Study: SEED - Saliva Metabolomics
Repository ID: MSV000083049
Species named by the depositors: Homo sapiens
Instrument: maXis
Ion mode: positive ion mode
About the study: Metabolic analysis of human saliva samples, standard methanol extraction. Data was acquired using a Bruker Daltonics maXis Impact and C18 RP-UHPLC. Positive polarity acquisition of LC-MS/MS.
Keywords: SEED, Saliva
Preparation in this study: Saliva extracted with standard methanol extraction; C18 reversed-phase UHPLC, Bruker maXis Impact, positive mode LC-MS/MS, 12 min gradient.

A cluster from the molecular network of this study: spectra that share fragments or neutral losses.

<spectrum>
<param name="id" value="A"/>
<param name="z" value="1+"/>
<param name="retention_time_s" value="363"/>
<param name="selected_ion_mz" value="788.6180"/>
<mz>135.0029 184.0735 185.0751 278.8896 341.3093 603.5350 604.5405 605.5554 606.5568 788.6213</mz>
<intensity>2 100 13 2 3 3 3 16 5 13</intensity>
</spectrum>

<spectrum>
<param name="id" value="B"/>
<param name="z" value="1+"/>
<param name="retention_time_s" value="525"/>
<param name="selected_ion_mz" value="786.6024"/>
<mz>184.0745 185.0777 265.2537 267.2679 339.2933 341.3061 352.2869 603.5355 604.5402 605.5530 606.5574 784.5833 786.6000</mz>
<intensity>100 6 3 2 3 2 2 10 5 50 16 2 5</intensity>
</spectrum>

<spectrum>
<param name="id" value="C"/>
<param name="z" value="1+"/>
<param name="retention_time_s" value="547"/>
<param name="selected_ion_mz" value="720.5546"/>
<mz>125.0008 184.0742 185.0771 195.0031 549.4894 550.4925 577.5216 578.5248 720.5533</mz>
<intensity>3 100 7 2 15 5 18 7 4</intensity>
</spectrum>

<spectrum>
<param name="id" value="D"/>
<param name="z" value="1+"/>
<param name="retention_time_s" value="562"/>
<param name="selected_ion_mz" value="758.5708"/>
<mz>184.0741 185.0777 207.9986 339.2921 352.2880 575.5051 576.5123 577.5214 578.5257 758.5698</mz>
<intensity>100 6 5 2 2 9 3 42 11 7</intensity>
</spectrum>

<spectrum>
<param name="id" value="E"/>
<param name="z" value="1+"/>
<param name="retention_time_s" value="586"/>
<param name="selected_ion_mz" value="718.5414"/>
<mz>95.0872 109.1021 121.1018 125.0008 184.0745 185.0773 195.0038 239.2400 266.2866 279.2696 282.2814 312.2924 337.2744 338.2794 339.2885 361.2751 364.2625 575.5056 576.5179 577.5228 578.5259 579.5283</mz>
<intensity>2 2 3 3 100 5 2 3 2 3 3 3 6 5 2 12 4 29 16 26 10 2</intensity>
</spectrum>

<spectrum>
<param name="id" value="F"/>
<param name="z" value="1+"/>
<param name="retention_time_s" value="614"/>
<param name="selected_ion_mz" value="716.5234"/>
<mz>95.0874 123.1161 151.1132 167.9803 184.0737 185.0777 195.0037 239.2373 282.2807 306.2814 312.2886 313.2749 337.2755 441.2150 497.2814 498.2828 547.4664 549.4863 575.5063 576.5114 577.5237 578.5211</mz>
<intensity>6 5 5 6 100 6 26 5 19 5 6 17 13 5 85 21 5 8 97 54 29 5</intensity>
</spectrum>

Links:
B = D +C2H4 (28.0316)
A = B +H2 (2.0156)
D = C +C3H2 (38.0162)
D = E +C3H4 (40.0294)
E = F +H2 (2.0179)

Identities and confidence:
B: [M+H]+ of PC 36:2, C44H84NO8P (rule-based lipid annotation).
D: Fragment formulas: 577.5214 C37H69O4+, 575.5051 C37H67O4+, 184.0741 C5H15NO4P+. Lipid: PC 34:2 (C42H80NO8P, [M+H]+).
A: Assigned ions: 605.5554 C39H73O4+, 184.0735 C5H15NO4P+. Fragments are those of a phosphatidylcholine. Mass fits PC 36:1, C44H86NO8P, as [M+H]+. Sum composition; the individual chains are not resolved.
C: Lipid: PC 31:0 (C39H78NO8P, [M+H]+).
E: Fragment formulas: 577.5228 C37H69O4+, 576.5179 C33H71NO4P+, 575.5056 C37H67O4+, 361.2751 C23H37O3+, 337.2744 C21H37O3+, 184.0745 C5H15NO4P+. Composition C39H77NO8P+; not identified further. Class: Glycerophospholipids.
F: Composition C39H75NO8P+; not identified further. Class: Glycerophospholipids.
